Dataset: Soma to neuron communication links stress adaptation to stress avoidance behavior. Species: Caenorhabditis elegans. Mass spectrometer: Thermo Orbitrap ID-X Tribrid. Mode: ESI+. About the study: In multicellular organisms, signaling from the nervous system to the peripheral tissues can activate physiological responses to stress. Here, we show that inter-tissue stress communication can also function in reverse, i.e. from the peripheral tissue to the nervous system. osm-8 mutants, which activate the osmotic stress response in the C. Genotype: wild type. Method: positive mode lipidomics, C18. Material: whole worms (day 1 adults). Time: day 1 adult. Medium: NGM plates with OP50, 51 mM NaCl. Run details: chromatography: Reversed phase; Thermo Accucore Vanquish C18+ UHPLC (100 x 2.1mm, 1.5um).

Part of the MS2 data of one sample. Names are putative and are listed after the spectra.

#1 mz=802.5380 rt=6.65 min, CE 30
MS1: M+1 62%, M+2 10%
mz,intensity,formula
186.0779,7,
185.0765,23,
184.0731,100,C5H15NO4P+
86.0962,4,C5H12N+
#2 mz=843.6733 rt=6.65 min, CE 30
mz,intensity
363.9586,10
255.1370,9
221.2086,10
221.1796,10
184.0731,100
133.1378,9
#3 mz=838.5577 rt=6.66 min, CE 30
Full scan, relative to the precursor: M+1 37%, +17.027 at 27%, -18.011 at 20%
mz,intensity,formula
666.4575,4,
665.4535,4,
524.3131,3,
185.0766,3,
184.0733,100,C5H15NO4P+
#4 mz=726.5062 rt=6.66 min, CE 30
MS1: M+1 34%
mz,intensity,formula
184.0731,100,C5H15NO4P+
#5 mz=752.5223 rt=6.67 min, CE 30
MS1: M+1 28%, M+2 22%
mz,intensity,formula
184.0732,100,C5H15NO4P+
#6 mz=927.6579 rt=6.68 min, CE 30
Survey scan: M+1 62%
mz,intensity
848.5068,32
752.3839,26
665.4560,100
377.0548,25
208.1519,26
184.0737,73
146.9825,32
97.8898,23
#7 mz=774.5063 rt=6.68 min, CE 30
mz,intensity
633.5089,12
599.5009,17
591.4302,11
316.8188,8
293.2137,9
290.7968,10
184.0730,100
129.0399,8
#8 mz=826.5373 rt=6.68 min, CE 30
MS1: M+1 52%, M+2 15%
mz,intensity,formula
184.0734,100,C5H15NO4P+
#9 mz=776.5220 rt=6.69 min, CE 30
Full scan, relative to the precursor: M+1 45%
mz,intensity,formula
184.0733,100,C5H15NO4P+
86.0963,3,
#10 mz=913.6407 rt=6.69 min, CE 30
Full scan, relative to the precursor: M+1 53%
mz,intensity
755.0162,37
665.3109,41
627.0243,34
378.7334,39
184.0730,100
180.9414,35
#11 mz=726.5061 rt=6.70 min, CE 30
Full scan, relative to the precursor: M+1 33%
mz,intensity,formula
185.0763,14,
184.0730,100,C5H15NO4P+
86.0964,4,
#12 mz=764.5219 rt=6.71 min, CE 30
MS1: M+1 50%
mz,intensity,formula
184.0733,100,C5H15NO4P+
86.0962,3,

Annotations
1 (802.5380): [M+H]+ of PC 38:8, C46H76NO8P (rule-based lipid annotation).
2 (843.6733): No confident match or formula.
3 (838.5577): Ion formula C46H81NO10P+; adduct and structure open. Likely class: Glycerophospholipids.
4 (726.5062): Fragments are those of a phosphatidylcholine. Mass fits PC 32:4, C40H72NO8P, as [M+H]+. Only the total of carbons and double bonds is known.
5 (752.5223): [M+H]+ of PC 34:5, C42H74NO8P.
6 (927.6579): No annotation.
7 (774.5063): Ion formula C42H74NNaO8P+; adduct and structure open. This ion alone may not settle the call.
8 (826.5373): [M+H]+ of PC 40:10, C48H76NO8P.
9 (776.5220): C44H75NO8P+; most likely C44H74NO8P as [M+H]+. No structure assigned. Likely class: Glycerophospholipids.
10 (913.6407): Unknown.
11 (726.5061): PC 32:4, C40H72NO8P, [M+H]+; phosphatidylcholine by its class-specific fragments. Sum composition; the individual chains are not resolved.
12 (764.5219): Tentative composition C43H75NO8P+.
